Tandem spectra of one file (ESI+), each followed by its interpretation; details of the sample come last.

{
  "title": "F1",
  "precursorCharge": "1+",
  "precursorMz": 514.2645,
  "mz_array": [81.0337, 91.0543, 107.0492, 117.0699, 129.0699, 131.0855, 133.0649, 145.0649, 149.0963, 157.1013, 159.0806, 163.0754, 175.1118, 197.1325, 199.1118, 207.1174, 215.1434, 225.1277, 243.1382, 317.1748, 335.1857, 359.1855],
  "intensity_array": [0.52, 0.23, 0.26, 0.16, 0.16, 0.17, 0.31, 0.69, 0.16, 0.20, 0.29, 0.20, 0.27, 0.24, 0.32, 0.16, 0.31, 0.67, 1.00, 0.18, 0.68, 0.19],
  "ion": ["C5H5O+", "C7H7+", "C7H7O+", "C9H9+", "C10H9+", "C10H11+", "C9H9O+", "C10H9O+", "C10H13O+", "C12H13+", "C11H11O+", "C10H11O2+", "C12H15O+", "C15H17+", "C14H15O+", "C16H15+", "C15H19O+", "C16H17O+", "C16H19O2+", "C19H25O4+", "C19H27O5+", ""]
}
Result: Ion C25H40NO10+, likely [M+NH4]+ of C25H36O10; structure open. Retention time: 8.3 min.

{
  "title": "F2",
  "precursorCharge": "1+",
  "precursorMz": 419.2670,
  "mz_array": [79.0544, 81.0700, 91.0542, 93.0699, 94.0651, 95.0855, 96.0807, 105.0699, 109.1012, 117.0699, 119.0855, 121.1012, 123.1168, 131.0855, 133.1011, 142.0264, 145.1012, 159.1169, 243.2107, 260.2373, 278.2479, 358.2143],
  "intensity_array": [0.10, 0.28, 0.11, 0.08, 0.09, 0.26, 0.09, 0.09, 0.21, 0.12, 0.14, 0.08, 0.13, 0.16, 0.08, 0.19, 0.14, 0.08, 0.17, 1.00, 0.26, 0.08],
  "ion": ["C6H7+", "C6H9+", "C7H7+", "C7H9+", "C6H8N+", "C7H11+", "C6H10N+", "C8H9+", "C8H13+", "C9H9+", "C9H11+", "C9H13+", "C9H15+", "C10H11+", "C10H13+", "C2H9NO4P+", "C11H13+", "C12H15+", "C18H27+", "C18H30N+", "C18H32NO+", "C18H33NO4P+ (loss of C2H7NO)"]
}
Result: Ion C20H40N2O5P+, likely [M+H]+ of C20H39N2O5P; structure open. Class: Organic phosphoric acids and derivatives. Retention time: 7.9 min.
Candidates for C20H39N2O5P [M+H]+, with the chance of each: CCCCCCCC=CC=CCCC=CC(O)C(N)COP(=O)(O)OCCN (in silico) 18%; none of these 82%

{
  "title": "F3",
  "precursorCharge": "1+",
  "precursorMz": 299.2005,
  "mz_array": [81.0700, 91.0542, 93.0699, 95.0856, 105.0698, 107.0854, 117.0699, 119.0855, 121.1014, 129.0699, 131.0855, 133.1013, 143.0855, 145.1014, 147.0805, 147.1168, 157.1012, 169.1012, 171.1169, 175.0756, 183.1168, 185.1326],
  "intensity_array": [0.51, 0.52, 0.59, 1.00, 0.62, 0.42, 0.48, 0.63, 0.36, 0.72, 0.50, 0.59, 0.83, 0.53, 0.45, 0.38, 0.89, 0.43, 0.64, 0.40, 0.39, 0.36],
  "ion": ["C6H9+", "C7H7+", "C7H9+", "C7H11+", "C8H9+", "C8H11+", "C9H9+", "C9H11+", "C9H13+", "C10H9+", "C10H11+", "C10H13+", "C11H11+", "C11H13+", "C10H11O+", "C11H15+", "C12H13+", "C13H13+", "C13H15+", "C11H11O2+", "C14H15+", "C14H17+"]
}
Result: Ion formula C20H27O2+; adduct and structure open. Retention time: 8.9 min.

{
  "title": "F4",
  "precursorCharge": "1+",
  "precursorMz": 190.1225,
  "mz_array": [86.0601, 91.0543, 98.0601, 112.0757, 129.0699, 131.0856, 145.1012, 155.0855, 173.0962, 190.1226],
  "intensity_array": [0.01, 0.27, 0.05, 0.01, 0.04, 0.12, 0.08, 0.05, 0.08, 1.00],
  "ion": ["C4H8NO+", "C7H7+ (loss of C5H9NO)", "C5H8NO+ (loss of C7H8)", "C6H10NO+ (loss of C6H6)", "C10H9+ (loss of C2H7NO)", "C10H11+ (loss of C2H5NO)", "C11H13+ (loss of CH3NO)", "C12H11+ (loss of H2O + NH3)", "C12H13O+ (loss of NH3)", "C12H16NO+ (precursor)"]
}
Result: Ion C12H16NO+, likely [M+H]+ of C12H15NO; structure open. Retention time: 6.4 min.

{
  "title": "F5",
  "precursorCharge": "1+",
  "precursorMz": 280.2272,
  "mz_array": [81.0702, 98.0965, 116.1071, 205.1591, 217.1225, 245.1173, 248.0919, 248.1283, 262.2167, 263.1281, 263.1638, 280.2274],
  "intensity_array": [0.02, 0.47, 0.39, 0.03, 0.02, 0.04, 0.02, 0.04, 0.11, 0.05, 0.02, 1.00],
  "ion": ["C6H9+", "C6H12N+", "C6H14NO+", "C14H21O+ (loss of C3H9NO)", "", "", "", "", "C17H28NO+ (loss of H2O)", "", "", "C17H30NO2+ (precursor)"]
}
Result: Ion C17H30NO2+, likely [M+H]+ of C17H29NO2; structure open. Class: Benzene and substituted derivatives. Retention time: 7.1 min.

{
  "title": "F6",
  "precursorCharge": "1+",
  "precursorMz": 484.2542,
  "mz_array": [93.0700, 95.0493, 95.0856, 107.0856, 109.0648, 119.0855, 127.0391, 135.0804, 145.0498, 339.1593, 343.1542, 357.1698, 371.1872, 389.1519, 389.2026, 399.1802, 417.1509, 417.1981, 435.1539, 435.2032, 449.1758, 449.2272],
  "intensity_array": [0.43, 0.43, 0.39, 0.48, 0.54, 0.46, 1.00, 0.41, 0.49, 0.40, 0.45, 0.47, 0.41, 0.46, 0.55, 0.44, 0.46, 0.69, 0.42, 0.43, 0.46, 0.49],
  "ion": ["C7H9+", "C6H7O+", "C7H11+", "C8H11+", "C7H9O+", "C9H11+", "C6H7O3+", "C9H11O+", "C6H9O4+", "C21H23O4+", "", "C21H25O5+", "", "", "", "C23H27O6+ (loss of CH11NO3)", "", "", "", "", "", ""]
}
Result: Ion C24H38NO9+, likely [M+NH4]+ of C24H34O9; structure open. Retention time: 7.8 min.

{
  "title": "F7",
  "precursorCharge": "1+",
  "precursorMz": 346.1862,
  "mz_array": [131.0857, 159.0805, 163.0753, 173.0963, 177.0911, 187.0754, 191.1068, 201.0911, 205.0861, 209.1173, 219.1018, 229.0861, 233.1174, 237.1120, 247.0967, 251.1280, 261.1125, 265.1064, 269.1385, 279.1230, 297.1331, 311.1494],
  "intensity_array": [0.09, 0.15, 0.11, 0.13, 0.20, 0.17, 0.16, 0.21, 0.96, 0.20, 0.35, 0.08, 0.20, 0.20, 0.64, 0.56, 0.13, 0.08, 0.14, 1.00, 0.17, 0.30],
  "ion": ["C10H11+", "C11H11O+", "C10H11O2+", "C12H13O+", "C11H13O2+", "C12H11O2+", "", "C13H13O2+", "", "C12H17O3+", "C13H15O3+", "C14H13O3+", "C14H17O3+", "C13H17O4+", "C14H15O4+ (loss of C2H13NO3)", "C14H19O4+ (loss of C2H9NO3)", "C15H17O4+ (loss of CH11NO3)", "C14H17O5+ (loss of C2H11NO2)", "C14H21O5+ (loss of C2H7NO2)", "C15H19O5+ (loss of CH9NO2)", "C15H21O6+ (loss of CH7NO)", "C16H23O6+ (loss of H2O + NH3)"]
}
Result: Ion C16H28NO7+, likely [M+NH4]+ of C16H24O7; structure open. Retention time: 6.6 min.

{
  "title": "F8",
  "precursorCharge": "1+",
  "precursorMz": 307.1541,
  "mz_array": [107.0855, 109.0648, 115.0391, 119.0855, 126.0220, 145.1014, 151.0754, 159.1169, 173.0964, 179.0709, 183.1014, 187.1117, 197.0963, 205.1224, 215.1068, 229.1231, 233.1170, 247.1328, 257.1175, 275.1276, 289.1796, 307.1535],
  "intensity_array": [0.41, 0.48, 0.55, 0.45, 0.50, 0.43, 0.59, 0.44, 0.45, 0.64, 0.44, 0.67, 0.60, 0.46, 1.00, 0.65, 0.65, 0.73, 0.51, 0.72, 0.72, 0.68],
  "ion": ["C8H11+", "C7H9O+", "C5H7O3+", "C9H11+", "", "C11H13+", "C9H11O2+", "C12H15+", "C12H13O+", "C10H11O3+", "C10H15O3+", "C13H15O+", "C14H13O+", "C13H17O2+", "C14H15O2+ (loss of C3H8O3)", "C15H17O2+ (loss of C2H6O3)", "C14H17O3+ (loss of C3H6O2)", "C15H19O3+ (loss of C2H4O2)", "C16H17O3+ (loss of CH6O2)", "C16H19O4+ (loss of CH4O)", "", "C17H23O5+ (precursor)"]
}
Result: Ion formula C17H23O5+; adduct and structure open. Retention time: 8.4 min.

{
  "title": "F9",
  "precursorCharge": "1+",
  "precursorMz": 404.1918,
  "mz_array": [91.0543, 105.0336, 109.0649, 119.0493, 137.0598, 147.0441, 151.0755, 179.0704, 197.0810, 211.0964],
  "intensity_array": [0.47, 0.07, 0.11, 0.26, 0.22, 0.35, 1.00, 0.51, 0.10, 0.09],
  "ion": ["C7H7+", "", "C7H9O+", "C8H7O+", "C8H9O2+", "", "C9H11O2+", "C10H11O3+", "C10H13O4+", ""]
}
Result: Level 3: related to the [M+NH4]+ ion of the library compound, COc1c(CCC(=O)O)cccc1OC1OC(CO)C(O)C(O)C1O, with +C2H4 (+28.0313 Da). Formula C18H26O9, [M+NH4]+. The scaffold is a hypothesis. Retention time: 8.9 min.

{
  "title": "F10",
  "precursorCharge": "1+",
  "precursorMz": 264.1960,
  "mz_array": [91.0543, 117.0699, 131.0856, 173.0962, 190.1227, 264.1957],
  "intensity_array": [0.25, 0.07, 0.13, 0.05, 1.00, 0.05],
  "ion": ["C7H7+", "C9H9+", "C10H11+", "", "C12H16NO+ (loss of C4H10O)", "C16H26NO2+ (precursor)"]
}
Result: Ion formula C16H26NO2+; adduct and structure open. Retention time: 6.8 min.

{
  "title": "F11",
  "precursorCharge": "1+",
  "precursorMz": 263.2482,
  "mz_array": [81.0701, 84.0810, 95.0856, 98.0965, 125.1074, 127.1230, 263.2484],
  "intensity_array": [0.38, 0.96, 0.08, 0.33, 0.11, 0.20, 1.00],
  "ion": ["C6H9+", "C5H10N+", "C7H11+", "C6H12N+", "C7H13N2+", "C7H15N2+", "C17H31N2+ (precursor)"]
}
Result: Ion formula C17H31N2+; adduct and structure open. Retention time: 6.1 min.

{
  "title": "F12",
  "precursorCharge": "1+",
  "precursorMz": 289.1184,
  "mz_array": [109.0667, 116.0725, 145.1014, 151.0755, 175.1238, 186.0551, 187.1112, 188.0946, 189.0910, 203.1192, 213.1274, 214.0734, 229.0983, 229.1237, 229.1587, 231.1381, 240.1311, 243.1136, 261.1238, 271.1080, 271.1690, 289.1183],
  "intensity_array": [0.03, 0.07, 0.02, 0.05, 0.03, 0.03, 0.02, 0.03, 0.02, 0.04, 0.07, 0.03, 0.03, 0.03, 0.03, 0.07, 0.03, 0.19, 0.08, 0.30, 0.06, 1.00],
  "ion": ["", "", "C11H13+", "C9H11O2+", "C11H15N2+", "C11H8NO2+", "C13H15O+", "", "C12H13O2+", "", "", "", "", "", "", "", "", "C14H15N2O2+ (loss of CH2O2)", "C14H17N2O3+ (loss of CO)", "C15H15N2O3+ (loss of H2O)", "", "C15H17N2O4+ (precursor)"]
}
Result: Ion C15H17N2O4+, likely [M+H]+ of C15H16N2O4; structure open. Retention time: 7.5 min.

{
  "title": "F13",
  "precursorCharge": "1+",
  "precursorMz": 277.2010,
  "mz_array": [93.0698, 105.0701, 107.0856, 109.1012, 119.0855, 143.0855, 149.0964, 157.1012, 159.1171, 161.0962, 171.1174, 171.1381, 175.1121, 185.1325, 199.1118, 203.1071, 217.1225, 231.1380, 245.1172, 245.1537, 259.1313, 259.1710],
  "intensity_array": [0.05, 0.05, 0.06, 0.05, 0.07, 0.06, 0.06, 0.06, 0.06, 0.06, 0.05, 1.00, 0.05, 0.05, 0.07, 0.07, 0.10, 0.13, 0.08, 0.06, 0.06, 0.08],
  "ion": ["C7H9+", "C8H9+", "C8H11+", "C8H13+", "C9H11+", "C11H11+", "C10H13O+", "", "C12H15+", "C11H13O+", "", "C10H19O2+", "C12H15O+", "", "", "", "", "", "", "", "", ""]
}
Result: Ion C14H29O5+, likely [M+H]+ of C14H28O5; structure open. Retention time: 8.9 min.
Candidates for C14H28O5 [M+H]+, with the chance of each: 2-[2-(2-hydroxyethoxy)ethoxy]ethyl octanoate, CCCCCCCC(=O)OCCOCCOCCO 18%; none of these 82%

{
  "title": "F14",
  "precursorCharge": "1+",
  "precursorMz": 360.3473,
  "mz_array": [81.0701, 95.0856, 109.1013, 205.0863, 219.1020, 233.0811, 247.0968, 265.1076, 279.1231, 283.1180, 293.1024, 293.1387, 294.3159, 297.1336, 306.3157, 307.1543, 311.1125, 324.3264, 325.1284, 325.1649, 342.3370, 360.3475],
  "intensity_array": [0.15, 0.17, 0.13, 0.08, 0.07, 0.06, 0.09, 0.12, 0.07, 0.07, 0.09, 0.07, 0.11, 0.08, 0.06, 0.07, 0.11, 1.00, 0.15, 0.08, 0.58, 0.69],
  "ion": ["C6H9+", "C7H11+", "C8H13+", "", "", "", "", "", "", "", "", "", "C20H40N+ (loss of CH6O3)", "", "C21H40N+ (loss of 3 H2O)", "", "", "C21H42NO+ (loss of 2 H2O)", "", "", "C21H44NO2+ (loss of H2O)", "C21H46NO3+ (precursor)"]
}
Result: Ion C21H46NO3+, likely [M+H]+ of C21H45NO3; structure open. Retention time: 6.1 min.

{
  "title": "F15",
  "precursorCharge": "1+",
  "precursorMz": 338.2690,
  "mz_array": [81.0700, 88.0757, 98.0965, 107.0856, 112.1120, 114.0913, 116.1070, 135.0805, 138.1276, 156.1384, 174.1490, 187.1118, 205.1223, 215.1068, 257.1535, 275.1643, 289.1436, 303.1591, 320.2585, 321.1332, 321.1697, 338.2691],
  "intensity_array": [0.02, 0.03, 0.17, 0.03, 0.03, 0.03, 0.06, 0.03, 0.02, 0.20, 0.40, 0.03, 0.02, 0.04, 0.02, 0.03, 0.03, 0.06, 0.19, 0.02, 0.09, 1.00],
  "ion": ["C6H9+", "C4H10NO+", "C6H12N+", "C8H11+", "C7H14N+", "C6H12NO+", "C6H14NO+", "C9H11O+", "C9H16N+", "C9H18NO+", "C9H20NO2+", "", "", "", "", "", "", "", "C20H34NO2+ (loss of H2O)", "", "", "C20H36NO3+ (precursor)"]
}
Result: Ion C20H36NO3+, likely [M+H]+ of C20H35NO3; structure open. Retention time: 7.4 min.

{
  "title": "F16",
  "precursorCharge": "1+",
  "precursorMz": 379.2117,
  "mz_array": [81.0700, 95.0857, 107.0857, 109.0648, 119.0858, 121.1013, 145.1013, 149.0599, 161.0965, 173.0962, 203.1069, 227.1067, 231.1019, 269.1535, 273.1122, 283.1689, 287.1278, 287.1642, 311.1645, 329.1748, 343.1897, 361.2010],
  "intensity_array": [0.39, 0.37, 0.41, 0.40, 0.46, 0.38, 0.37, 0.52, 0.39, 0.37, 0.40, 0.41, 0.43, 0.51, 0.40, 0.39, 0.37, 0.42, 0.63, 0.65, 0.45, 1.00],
  "ion": ["C6H9+", "C7H11+", "C8H11+", "C7H9O+", "C9H11+", "C9H13+", "C11H13+", "C9H9O2+", "C11H13O+", "C12H13O+", "C13H15O2+", "", "C14H15O3+", "C18H21O2+", "", "C19H23O2+ (loss of C2H8O4)", "", "C18H23O3+ (loss of C3H8O3)", "C20H23O3+ (loss of CH8O3)", "C20H25O4+ (loss of CH6O2)", "C21H27O4+ (loss of 2 H2O)", "C21H29O5+ (loss of H2O)"]
}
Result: Ion formula C21H31O6+; adduct and structure open. Retention time: 8.4 min.

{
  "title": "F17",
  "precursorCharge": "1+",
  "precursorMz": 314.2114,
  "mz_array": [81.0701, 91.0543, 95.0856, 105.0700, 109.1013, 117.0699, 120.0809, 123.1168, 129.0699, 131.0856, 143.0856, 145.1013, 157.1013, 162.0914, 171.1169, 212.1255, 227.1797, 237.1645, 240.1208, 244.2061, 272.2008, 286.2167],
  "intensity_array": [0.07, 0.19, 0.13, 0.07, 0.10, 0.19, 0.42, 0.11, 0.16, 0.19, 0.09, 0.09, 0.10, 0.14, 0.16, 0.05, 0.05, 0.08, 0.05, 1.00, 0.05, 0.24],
  "ion": ["C6H9+", "C7H7+", "C7H11+", "C8H9+", "C8H13+", "C9H9+", "C8H10N+", "C9H15+", "C10H9+", "C10H11+", "C11H11+", "C11H13+", "C12H13+", "C10H12NO+", "C13H15+", "", "C17H23+ (loss of C3H5NO2)", "C18H21+ (loss of C2H7NO2)", "", "C17H26N+ (loss of C3H2O2)", "C18H26NO+ (loss of C2H2O)", "C19H28NO+ (loss of CO)"]
}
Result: Ion formula probably C20H28NO2+. Retention time: 9.1 min.

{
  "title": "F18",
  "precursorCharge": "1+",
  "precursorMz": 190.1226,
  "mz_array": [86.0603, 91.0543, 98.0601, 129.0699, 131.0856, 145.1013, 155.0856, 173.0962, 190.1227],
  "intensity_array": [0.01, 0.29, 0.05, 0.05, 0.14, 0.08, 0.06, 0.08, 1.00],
  "ion": ["C4H8NO+", "C7H7+ (loss of C5H9NO)", "C5H8NO+ (loss of C7H8)", "C10H9+ (loss of C2H7NO)", "C10H11+ (loss of C2H5NO)", "C11H13+ (loss of CH3NO)", "C12H11+ (loss of H2O + NH3)", "C12H13O+ (loss of NH3)", "C12H16NO+ (precursor)"]
}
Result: Ion formula C12H16NO+; adduct and structure open. Retention time: 6.8 min.

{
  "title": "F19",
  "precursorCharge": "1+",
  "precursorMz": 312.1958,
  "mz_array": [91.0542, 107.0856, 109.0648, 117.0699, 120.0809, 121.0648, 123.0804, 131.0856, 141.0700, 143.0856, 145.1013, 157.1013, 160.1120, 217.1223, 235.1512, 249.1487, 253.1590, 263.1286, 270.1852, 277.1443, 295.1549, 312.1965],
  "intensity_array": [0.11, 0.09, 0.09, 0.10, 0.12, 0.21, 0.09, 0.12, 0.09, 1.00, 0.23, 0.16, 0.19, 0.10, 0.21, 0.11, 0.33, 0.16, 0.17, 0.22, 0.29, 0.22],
  "ion": ["C7H7+", "C8H11+", "C7H9O+", "C9H9+", "C8H10N+", "C8H9O+", "C8H11O+", "C10H11+", "C11H9+", "C11H11+", "C11H13+", "C12H13+", "C11H14N+", "C14H17O2+ (loss of C6H9N)", "", "", "C18H21O+ (loss of C2H5NO)", "", "C18H24NO+ (loss of C2H2O)", "", "", "C20H26NO2+ (precursor)"]
}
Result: Ion formula C20H26NO2+; adduct and structure open. Another ion of the same compound would help confirm this. Retention time: 7.1 min.

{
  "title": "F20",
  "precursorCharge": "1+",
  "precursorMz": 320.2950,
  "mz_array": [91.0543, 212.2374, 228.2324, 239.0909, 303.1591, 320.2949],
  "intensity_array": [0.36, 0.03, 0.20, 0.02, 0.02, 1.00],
  "ion": ["C7H7+", "C14H30N+", "C14H30NO+ (loss of C7H8)", "", "", "C21H38NO+ (precursor)"]
}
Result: Ion formula C21H38NO+; adduct and structure open. Class: Benzene and substituted derivatives. Retention time: 7.2 min.
Candidates for C21H38NO [M]+, with the chance of each: benzyl-(2-hydroxydodecyl)-dimethylazanium, CCCCCCCCCCC(O)C[N+](C)(C)Cc1ccccc1 18%; benzyl-(12-hydroxydodecyl)-dimethylazanium, C[N+](C)(CCCCCCCCCCCCO)Cc1ccccc1 12%; benzyl-(11-hydroxydodecyl)-dimethylazanium, CC(O)CCCCCCCCCC[N+](C)(C)Cc1ccccc1 5%; none of these 65%

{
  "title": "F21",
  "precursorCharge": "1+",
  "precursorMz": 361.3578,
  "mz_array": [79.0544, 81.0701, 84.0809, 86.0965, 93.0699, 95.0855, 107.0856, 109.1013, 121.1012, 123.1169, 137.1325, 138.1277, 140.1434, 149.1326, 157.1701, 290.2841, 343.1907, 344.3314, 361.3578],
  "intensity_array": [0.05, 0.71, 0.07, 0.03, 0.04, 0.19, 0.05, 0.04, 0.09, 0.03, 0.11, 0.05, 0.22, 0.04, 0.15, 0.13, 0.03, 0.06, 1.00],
  "ion": ["C6H7+", "C6H9+", "C5H10N+", "C5H12N+", "C7H9+", "C7H11+", "C8H11+", "C8H13+", "C9H13+", "C9H15+", "C10H17+", "C9H16N+", "C9H18N+", "C11H17+", "C9H21N2+", "C20H36N+ (loss of C4H9N)", "", "C24H42N+ (loss of NH3)", "C24H45N2+ (precursor)"]
}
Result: Ion C24H45N2+, likely [M+H]+ of C24H44N2; structure open. Retention time: 7.8 min.
Candidates for C24H44N2 [M+H]+, with the chance of each: CC(C)=CCCC(C)=CCCC(C)=CCN(CC=C(C)C)CCCCN (in silico) 21%; none of these 79%

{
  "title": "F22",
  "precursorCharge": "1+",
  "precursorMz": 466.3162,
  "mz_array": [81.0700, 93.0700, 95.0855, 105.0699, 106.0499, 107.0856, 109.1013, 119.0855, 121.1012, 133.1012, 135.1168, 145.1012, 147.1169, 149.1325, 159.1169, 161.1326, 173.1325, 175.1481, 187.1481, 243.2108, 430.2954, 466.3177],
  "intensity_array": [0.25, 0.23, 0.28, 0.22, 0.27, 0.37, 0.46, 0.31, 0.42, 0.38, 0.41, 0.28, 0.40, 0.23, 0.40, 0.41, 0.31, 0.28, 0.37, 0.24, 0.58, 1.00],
  "ion": ["C6H9+", "C7H9+", "C7H11+", "C8H9+", "C3H8NO3+", "C8H11+", "C8H13+", "C9H11+", "C9H13+", "C10H13+", "C10H15+", "C11H13+", "C11H15+", "C11H17+", "C12H15+", "C12H17+", "C13H17+", "C13H19+", "C14H19+", "C18H27+", "C26H40NO4+ (loss of 2 H2O)", "C26H44NO6+ (precursor)"]
}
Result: Ion formula C26H44NO6+; adduct and structure open. Retention time: 8.5 min.

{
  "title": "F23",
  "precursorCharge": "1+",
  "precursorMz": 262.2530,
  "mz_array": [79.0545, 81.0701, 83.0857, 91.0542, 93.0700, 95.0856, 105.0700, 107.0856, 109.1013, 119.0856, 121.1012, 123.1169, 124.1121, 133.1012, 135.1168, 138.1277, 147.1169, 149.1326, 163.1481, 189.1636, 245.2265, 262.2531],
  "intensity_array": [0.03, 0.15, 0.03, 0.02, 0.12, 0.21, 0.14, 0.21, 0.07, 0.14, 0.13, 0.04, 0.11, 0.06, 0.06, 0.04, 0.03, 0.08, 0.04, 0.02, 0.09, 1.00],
  "ion": ["C6H7+", "C6H9+", "C6H11+", "C7H7+", "C7H9+", "C7H11+", "C8H9+", "C8H11+", "C8H13+", "C9H11+", "C9H13+", "C9H15+", "C8H14N+", "C10H13+", "C10H15+", "C9H16N+", "C11H15+", "C11H17+", "C12H19+ (loss of C6H13N)", "C14H21+ (loss of C4H11N)", "C18H29+ (loss of NH3)", "C18H32N+ (precursor)"]
}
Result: Ion formula C18H32N+; adduct and structure open. Retention time: 8.8 min.

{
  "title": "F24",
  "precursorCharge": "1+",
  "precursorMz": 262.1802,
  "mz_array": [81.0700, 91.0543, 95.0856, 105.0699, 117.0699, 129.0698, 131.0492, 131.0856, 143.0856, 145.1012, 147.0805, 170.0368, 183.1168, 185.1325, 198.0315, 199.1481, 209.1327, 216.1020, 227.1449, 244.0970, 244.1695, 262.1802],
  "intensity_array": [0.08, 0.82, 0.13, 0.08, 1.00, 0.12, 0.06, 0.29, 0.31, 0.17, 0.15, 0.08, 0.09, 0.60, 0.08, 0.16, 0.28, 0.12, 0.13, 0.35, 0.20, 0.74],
  "ion": ["C6H9+", "C7H7+", "C7H11+", "C8H9+", "C9H9+", "C10H9+", "C9H7O+", "C10H11+", "C11H11+", "C11H13+", "C10H11O+", "", "C14H15+ (loss of C2H9NO2)", "C14H17+ (loss of C2H7NO2)", "", "C15H19+ (loss of CH5NO2)", "C16H17+ (loss of 2 H2O + NH3)", "", "", "", "C16H22NO+ (loss of H2O)", "C16H24NO2+ (precursor)"]
}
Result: Ion formula C16H24NO2+; adduct and structure open. Retention time: 5.6 min.

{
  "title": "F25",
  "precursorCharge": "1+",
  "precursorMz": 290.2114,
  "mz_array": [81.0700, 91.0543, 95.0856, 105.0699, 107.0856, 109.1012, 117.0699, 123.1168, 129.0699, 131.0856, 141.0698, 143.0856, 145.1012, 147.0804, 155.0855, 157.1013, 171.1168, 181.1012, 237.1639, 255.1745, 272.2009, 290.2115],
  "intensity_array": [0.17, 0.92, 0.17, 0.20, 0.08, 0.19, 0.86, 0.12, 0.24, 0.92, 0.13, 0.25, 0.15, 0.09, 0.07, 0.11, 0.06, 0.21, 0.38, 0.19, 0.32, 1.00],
  "ion": ["C6H9+", "C7H7+", "C7H11+", "C8H9+", "C8H11+", "C8H13+", "C9H9+", "C9H15+", "C10H9+", "C10H11+", "C11H9+", "C11H11+", "C11H13+", "C10H11O+", "C12H11+", "C12H13+", "C13H15+", "", "C18H21+ (loss of 2 H2O + NH3)", "C18H23O+ (loss of H2O + NH3)", "C18H26NO+ (loss of H2O)", "C18H28NO2+ (precursor)"]
}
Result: Ion formula C18H28NO2+; adduct and structure open. Retention time: 6.5 min.

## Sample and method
Source given for the study: Ocean Environmental Samples
MS platform: Q Exactive
Sample: method: Q Exactive LC-MS
Dataset: 220420 PlumesBlooms EnvMetabOrbi
Repository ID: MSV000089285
